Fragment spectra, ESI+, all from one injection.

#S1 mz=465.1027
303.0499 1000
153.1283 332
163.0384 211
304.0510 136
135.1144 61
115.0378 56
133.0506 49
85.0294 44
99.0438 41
Composition C21H21O12+; not identified further. Likely class: Flavonoids. RT 3.8 min.
Peak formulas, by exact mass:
  99.0438: C5H7O2+
  115.0378: C5H7O3+
  163.0384: C9H7O3+
  303.0499: C15H11O7+

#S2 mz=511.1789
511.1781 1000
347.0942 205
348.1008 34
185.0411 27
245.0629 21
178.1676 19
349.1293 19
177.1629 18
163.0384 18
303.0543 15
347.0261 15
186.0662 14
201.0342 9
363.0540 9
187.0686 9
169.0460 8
Ion C22H32NaO12+, likely [M+Na]+ of C22H32O12; structure open. RT 3.8 min.
Peak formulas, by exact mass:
  163.0384: C9H7O3+
  169.0460: C6H10NaO4+
  177.1629: C13H21+
  185.0411: C6H10NaO5+
  245.0629: C8H14NaO7+
  303.0543: C8H15O12+
  347.0942: C12H20NaO10+
  363.0540: C13H15O12+
  511.1781: C22H32NaO12+ precursor

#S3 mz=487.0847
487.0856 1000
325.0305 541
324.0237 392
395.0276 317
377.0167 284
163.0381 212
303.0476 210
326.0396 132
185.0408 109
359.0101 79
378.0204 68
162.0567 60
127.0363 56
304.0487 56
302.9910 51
Hyperoside, O=c1c(OC2OC(CO)C(O)C(O)C2O)c(-c2ccc(O)c(O)c2)oc2cc(O)cc(O)c12 or a close isomer (C21H20O12, [M+Na]+). Likely class: Flavonoids. RT 3.8 min.
Structure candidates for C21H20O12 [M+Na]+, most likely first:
  Hyperoside, O=c1c(OC2OC(CO)C(O)C(O)C2O)c(-c2ccc(O)c(O)c2)oc2cc(O)cc(O)c12: 40%
  Spiraeoside, O=c1c(O)c(-c2ccc(OC3OC(CO)C(O)C(O)C3O)c(O)c2)oc2cc(O)cc(O)c12: 4%
  other: 56%
Peak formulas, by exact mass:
  127.0363: C4H8NaO3+
  163.0381: C9H7O3+
  185.0408: C6H10NaO5+
  324.0237: C15H9NaO7+•
  325.0305: C15H10NaO7+
  487.0856: C21H20NaO12+ precursor

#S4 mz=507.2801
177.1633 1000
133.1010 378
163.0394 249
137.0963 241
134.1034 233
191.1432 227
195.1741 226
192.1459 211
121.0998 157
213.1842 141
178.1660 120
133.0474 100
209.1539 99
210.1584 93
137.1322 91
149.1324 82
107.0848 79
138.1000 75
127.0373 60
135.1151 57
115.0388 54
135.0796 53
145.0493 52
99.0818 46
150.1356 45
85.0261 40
Ion C24H43O11+, likely [M+H]+ of C24H42O11; structure open. RT 3.9 min.
Peak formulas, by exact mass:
  107.0848: C8H11+
  115.0388: C5H7O3+
  121.0998: C9H13+
  133.1010: C10H13+
  135.0796: C9H11O+
  137.0963: C9H13O+
  137.1322: C10H17+
  145.0493: C6H9O4+
  149.1324: C11H17+
  177.1633: C13H21+
  191.1432: C13H19O+
  195.1741: C13H23O+
  213.1842: C13H25O2+

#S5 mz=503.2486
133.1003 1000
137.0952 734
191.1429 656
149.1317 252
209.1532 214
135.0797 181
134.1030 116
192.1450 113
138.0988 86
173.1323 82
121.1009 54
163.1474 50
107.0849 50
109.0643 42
Composition C24H39O11+; not identified further. Likely class: Fatty Acyls. RT 3.9 min.
Peak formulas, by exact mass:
  107.0849: C8H11+
  109.0643: C7H9O+
  121.1009: C9H13+
  133.1003: C10H13+
  135.0797: C9H11O+
  137.0952: C9H13O+
  149.1317: C11H17+
  163.1474: C12H19+
  173.1323: C13H17+
  191.1429: C13H19O+
  209.1532: C13H21O2+

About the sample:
Source given for the study: food fermentation metagenome
Mass spectrometer: maXis
Study design: Global FoodOmics study of food samples including chocolate, tea, egg, dairy and others from a plate of fermented or ethanol-extracted foods. Runs are different food items analysed by LC-MS/MS, plus solvent blanks and standards. The design is a survey of food types rather than a treatment comparison.
Extract: ethanol
Method: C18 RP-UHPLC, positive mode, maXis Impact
Study: GFOP - Food - Plate6 chocolate tea egg
